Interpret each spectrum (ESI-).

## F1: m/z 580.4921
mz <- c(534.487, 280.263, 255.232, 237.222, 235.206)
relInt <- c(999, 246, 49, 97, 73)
assignment <- c("C34H64NO3-", "C18H34NO-", "C16H31O2-", "C16H29O-", "C16H27O-")
Interpretation: Ion formula C35H66NO5-; adduct and structure open. Confidence 1.00. Retention time: 409 s. CE 35.

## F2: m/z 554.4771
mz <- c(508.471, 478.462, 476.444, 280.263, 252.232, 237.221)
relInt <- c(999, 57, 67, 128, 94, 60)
assignment <- c("C32H62NO3-", "C31H60NO2-", "C31H58NO2-", "C18H34NO-", "C16H30NO-", "C16H29O-")
Interpretation: Ion formula C33H64NO5-; adduct and structure open. Likely class: Sphingolipids. Confidence 1.00. Retention time: 409 s. CE 35.

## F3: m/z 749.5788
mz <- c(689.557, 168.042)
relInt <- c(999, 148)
assignment <- c("C38H78N2O6P-", "C4H11NO4P-")
Interpretation: Ion formula C40H82N2O8P-; adduct and structure open. Confidence 0.93. Retention time: 411 s. CE 35.

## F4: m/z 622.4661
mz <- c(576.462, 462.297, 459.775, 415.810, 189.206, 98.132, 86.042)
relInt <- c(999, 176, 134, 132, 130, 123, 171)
assignment <- c("C33H63NNaO5-", NA, NA, NA, NA, NA, NA)
Interpretation: Ion formula C34H65NNaO7-; adduct and structure open. Another ion of the same compound would help confirm this. Confidence 0.98. Retention time: 412 s. CE 35.

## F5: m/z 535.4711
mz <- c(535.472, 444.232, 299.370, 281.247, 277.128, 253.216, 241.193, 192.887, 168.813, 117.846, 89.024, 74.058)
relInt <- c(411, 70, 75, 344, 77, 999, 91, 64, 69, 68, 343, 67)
assignment <- c("C34H63O4- (precursor)", NA, NA, "C18H33O2-", NA, "C16H29O2-", "C18H25-", NA, NA, NA, "C3H5O3-", NA)
Interpretation: Ion formula C34H63O4-; adduct and structure open. Confidence 0.99. Retention time: 413 s. CE 35.

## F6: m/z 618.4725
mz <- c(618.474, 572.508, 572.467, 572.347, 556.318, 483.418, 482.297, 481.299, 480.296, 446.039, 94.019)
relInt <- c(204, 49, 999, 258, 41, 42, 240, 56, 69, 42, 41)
assignment <- c("C37H64NO6- (precursor)", NA, "C36H62NO4-", NA, NA, "C33H55O2-", NA, NA, NA, NA, NA)
Interpretation: Ion formula C37H64NO6-; adduct and structure open. Confidence 0.96. Retention time: 414 s. CE 35.

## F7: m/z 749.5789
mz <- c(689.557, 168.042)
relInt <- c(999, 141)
assignment <- c("C38H78N2O6P-", "C4H11NO4P-")
Interpretation: Level 3: SM 34:0;O2 | C39H81N2O6P | [M+HCOO]-. Sum composition; the individual chains are not resolved. Retention time: 414 s. CE 35.

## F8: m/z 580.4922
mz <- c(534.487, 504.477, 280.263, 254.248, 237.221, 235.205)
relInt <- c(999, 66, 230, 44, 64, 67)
assignment <- c("C34H64NO3-", "C33H62NO2-", "C18H34NO-", "C16H32NO-", "C16H29O-", "C16H27O-")
Interpretation: Ion formula C35H66NO5-; adduct and structure open. Confidence 1.00. Retention time: 415 s. CE 35.

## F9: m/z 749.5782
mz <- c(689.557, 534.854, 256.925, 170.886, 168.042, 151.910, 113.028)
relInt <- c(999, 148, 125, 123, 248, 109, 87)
assignment <- c("C38H78N2O6P-", NA, NA, NA, "C4H11NO4P-", NA, NA)
Interpretation: SM 34:0;O2, C39H81N2O6P, [M+HCOO]-; sphingomyelin by its class-specific fragments. Sum composition; the individual chains are not resolved. Retention time: 417 s. CE 35.

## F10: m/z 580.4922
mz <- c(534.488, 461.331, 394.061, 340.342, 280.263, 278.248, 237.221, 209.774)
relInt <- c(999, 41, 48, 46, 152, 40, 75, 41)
assignment <- c("C34H64NO3-", NA, NA, NA, "C18H34NO-", "C18H32NO-", "C16H29O-", NA)
Interpretation: Ion formula C35H66NO5-; adduct and structure open. Confidence 1.00. Retention time: 418 s. CE 35.

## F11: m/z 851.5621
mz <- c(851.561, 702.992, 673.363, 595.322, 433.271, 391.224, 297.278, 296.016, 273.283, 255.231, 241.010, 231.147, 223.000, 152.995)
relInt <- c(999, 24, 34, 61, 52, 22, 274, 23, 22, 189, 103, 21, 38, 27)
assignment <- c("C44H84O13P- (precursor)", NA, NA, "C28H52O11P-", NA, NA, "C19H37O2-", NA, NA, "C16H31O2-", "C6H10O8P-", NA, "C6H8O7P-", "C3H6O5P-")
Interpretation: Fragments are those of a phosphatidylinositol. Mass fits PI 16:0_19:0, C44H85O13P, as [M-H]-. Retention time: 418 s. CE 35.

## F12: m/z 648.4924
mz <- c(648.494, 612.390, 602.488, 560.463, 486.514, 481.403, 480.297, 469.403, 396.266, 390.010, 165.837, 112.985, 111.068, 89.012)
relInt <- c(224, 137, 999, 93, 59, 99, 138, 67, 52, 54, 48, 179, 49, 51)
assignment <- c("C37H66N3O6- (precursor)", NA, "C36H64N3O4-", NA, NA, NA, NA, NA, NA, NA, NA, NA, NA, NA)
Interpretation: Ion formula C37H66N3O6-; adduct and structure open. Likely class: Prenol lipids. Confidence 0.99. Retention time: 419 s. CE 35.

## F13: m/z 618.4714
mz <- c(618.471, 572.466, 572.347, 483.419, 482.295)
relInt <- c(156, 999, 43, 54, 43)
assignment <- c("C37H64NO6- (precursor)", "C36H62NO4-", NA, "C33H55O2-", NA)
Interpretation: Ion formula C37H64NO6-; adduct and structure open. Confidence 0.96. Retention time: 420 s. CE 35.

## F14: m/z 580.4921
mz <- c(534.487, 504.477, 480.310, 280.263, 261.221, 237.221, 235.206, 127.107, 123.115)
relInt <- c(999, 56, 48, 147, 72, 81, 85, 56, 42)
assignment <- c("C34H64NO3-", "C33H62NO2-", NA, "C18H34NO-", "C18H29O-", "C16H29O-", "C16H27O-", NA, NA)
Interpretation: Ion formula C35H66NO5-; adduct and structure open. Confidence 1.00. Retention time: 421 s. CE 35.

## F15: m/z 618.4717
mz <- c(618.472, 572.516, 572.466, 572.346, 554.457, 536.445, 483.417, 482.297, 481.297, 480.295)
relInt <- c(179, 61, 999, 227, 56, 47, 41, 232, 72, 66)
assignment <- c("C37H64NO6- (precursor)", NA, "C36H62NO4-", NA, "C36H60NO3-", "C36H58NO2-", "C33H55O2-", NA, NA, NA)
Interpretation: Ion formula C37H64NO6-; adduct and structure open. Confidence 0.96. Retention time: 423 s. CE 35.

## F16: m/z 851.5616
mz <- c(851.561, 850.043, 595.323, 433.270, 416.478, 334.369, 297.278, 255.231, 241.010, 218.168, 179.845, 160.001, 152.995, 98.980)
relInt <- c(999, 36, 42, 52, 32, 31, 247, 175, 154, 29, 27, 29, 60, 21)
assignment <- c("C44H84O13P- (precursor)", NA, "C28H52O11P-", NA, NA, NA, "C19H37O2-", "C16H31O2-", "C6H10O8P-", NA, NA, NA, "C3H6O5P-", NA)
Interpretation: [M-H]- of PI 16:0_19:0, C44H85O13P (rule-based lipid annotation). Branching and the place of the chain on the backbone are not determined. Retention time: 424 s. CE 35.

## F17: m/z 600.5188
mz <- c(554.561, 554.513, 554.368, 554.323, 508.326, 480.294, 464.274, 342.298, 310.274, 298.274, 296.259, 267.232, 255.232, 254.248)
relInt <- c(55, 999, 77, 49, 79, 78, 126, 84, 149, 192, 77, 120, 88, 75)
assignment <- c(NA, "C34H68NO4-", NA, NA, NA, NA, NA, "C20H40NO3-", "C19H36NO2-", "C18H36NO2-", "C18H34NO2-", "C17H31O2-", "C16H31O2-", "C16H32NO-")
Interpretation: Ion formula C35H70NO6-; adduct and structure open. Likely class: Sphingolipids. Confidence 1.00. Retention time: 429 s. CE 35.

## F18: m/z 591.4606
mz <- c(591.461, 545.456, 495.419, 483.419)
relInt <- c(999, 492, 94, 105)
assignment <- c("C36H63O6- (precursor)", "C35H61O4-", "C34H55O2-", "C33H55O2-")
Interpretation: Ion formula C36H63O6-; adduct and structure open. Likely class: Prenol lipids. Confidence 1.00. Retention time: 429 s. CE 35.

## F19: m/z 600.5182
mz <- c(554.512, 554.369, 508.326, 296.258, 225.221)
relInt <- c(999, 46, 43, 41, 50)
assignment <- c("C34H68NO4-", NA, NA, "C18H34NO2-", "C15H29O-")
Interpretation: Ion formula C35H70NO6-; adduct and structure open. Confidence 0.98. Retention time: 435 s. CE 35.

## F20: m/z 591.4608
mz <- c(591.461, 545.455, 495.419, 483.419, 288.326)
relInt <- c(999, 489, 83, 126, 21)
assignment <- c("C36H63O6- (precursor)", "C35H61O4-", "C34H55O2-", "C33H55O2-", NA)
Interpretation: Ion formula C36H63O6-; adduct and structure open. Confidence 1.00. Retention time: 436 s. CE 35.

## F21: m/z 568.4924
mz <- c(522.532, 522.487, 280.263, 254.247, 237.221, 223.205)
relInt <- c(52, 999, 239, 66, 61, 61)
assignment <- c(NA, "C33H64NO3-", "C18H34NO-", "C16H32NO-", "C16H29O-", "C15H27O-")
Interpretation: Ion formula C34H66NO5-; adduct and structure open. Confidence 1.00. Retention time: 437 s. CE 35.

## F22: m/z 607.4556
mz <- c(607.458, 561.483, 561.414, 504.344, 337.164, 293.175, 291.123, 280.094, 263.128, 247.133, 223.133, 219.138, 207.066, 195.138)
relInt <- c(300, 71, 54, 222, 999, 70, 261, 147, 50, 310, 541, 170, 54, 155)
assignment <- c("C36H63O7- (precursor)", NA, "C34H57O6-", NA, "C18H25O6-", "C17H25O4-", "C16H19O5-", NA, "C15H19O4-", "C15H19O3-", "C13H19O3-", "C14H19O2-", "C11H11O4-", "C12H19O2-")
Interpretation: Ion formula C36H63O7-; adduct and structure open. Confidence 0.95. Retention time: 440 s. CE 35.

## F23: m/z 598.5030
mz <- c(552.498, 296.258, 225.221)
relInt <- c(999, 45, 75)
assignment <- c("C34H66NO4-", "C18H34NO2-", "C15H29O-")
Interpretation: Ion formula C35H68NO6-; adduct and structure open. Likely class: Sphingolipids. Confidence 1.00. Retention time: 441 s. CE 35.

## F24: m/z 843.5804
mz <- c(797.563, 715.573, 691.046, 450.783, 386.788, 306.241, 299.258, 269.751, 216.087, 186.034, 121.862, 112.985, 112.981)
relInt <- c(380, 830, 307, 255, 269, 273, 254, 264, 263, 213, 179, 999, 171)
assignment <- c(NA, NA, NA, NA, NA, NA, NA, NA, "C9H14NO5-", NA, NA, "C2H2NaO4-", NA)
Interpretation: Ion formula C43H85N2NaO10P-; adduct and structure open. Another ion of the same compound would help confirm this. Confidence 0.90. Retention time: 444 s. CE 35.

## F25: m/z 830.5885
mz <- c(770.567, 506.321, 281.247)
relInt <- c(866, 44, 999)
assignment <- c("C43H81NO8P-", "C25H49NO7P-", "C18H33O2-")
Interpretation: Head-group and chain ions give phosphatidylcholine: PC 18:1_18:1, C44H84NO8P, [M+HCOO]-. Retention time: 446 s. CE 35.

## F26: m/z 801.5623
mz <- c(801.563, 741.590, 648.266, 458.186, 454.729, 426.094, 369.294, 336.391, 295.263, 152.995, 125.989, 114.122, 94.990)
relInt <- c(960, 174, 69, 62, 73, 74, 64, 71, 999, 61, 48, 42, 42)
assignment <- c("C44H82O10P- (precursor)", NA, NA, NA, NA, NA, NA, NA, "C19H35O2-", "C3H6O5P-", NA, NA, "CH4O3P-")
Interpretation: PG 19:1_19:1, C44H83O10P, [M-H]-; phosphatidylglycerol (or its isomer BMP) by its class-specific fragments. Retention time: 447 s. CE 35.

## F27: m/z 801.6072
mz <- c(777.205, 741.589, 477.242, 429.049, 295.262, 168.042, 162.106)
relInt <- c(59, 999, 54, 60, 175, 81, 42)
assignment <- c(NA, "C42H82N2O6P-", NA, NA, "C19H35O2-", "C4H11NO4P-", NA)
Interpretation: C44H86N2O8P-; most likely C43H85N2O6P as [M+HCOO]-. No structure assigned. Confidence 0.96. Retention time: 450 s. CE 35.

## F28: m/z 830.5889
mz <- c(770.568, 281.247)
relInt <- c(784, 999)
assignment <- c("C43H81NO8P-", "C18H33O2-")
Interpretation: Fragments are those of a phosphatidylcholine. Mass fits PC 18:1_18:1, C44H84NO8P, as [M+HCOO]-. Retention time: 452 s. CE 35.

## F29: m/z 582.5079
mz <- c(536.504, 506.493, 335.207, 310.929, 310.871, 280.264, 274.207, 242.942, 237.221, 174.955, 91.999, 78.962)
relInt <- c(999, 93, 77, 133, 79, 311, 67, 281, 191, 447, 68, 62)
assignment <- c("C34H66NO3-", "C33H64NO2-", NA, NA, NA, "C18H34NO-", NA, NA, "C16H29O-", NA, "CH2NO4-", NA)
Interpretation: Ion formula C35H68NO5-; adduct and structure open. Likely class: Sphingolipids. Confidence 1.00. Retention time: 456 s. CE 35.

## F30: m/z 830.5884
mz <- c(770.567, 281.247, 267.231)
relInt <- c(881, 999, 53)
assignment <- c("C43H81NO8P-", "C18H33O2-", "C17H31O2-")
Interpretation: Level 3: PC 18:1_18:1 | C44H84NO8P | [M+HCOO]-. Retention time: 456 s. CE 35.

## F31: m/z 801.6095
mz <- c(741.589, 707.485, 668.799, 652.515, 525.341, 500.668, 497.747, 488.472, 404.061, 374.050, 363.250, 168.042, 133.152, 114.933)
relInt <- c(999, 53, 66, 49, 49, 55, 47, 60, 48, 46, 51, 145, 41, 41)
assignment <- c("C42H82N2O6P-", NA, NA, NA, NA, NA, NA, NA, NA, NA, NA, "C4H11NO4P-", NA, NA)
Interpretation: Fragments are those of a sphingomyelin. Mass fits SM 38:2;O2, C43H85N2O6P, as [M+HCOO]-. Retention time: 457 s. CE 35.

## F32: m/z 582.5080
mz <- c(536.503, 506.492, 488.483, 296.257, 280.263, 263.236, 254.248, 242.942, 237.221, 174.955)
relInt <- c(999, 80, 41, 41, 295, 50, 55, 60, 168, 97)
assignment <- c("C34H66NO3-", "C33H64NO2-", "C33H62NO-", "C18H34NO2-", "C18H34NO-", "C18H31O-", "C16H32NO-", NA, "C16H29O-", NA)
Interpretation: Ion formula C35H68NO5-; adduct and structure open. Likely class: Sphingolipids. Confidence 1.00. Retention time: 459 s. CE 35.

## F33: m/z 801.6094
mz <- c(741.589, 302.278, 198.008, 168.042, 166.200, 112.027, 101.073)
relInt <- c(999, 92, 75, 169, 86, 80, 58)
assignment <- c("C42H82N2O6P-", NA, NA, "C4H11NO4P-", NA, NA, "C4H9N2O-")
Interpretation: Level 3: SM 38:2;O2 | C43H85N2O6P | [M+HCOO]-. Sum composition; the individual chains are not resolved. Retention time: 460 s. CE 35.

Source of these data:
Organism: Homo sapiens
Instrument: Obitrap ID-X Tribrid
This injection: clinical group: deceased body donor; decomposition stage: Skeletonised; time: 834 days post-mortem; method: HILIC, negative ESI, metabolomics; material: tibial bone
Project: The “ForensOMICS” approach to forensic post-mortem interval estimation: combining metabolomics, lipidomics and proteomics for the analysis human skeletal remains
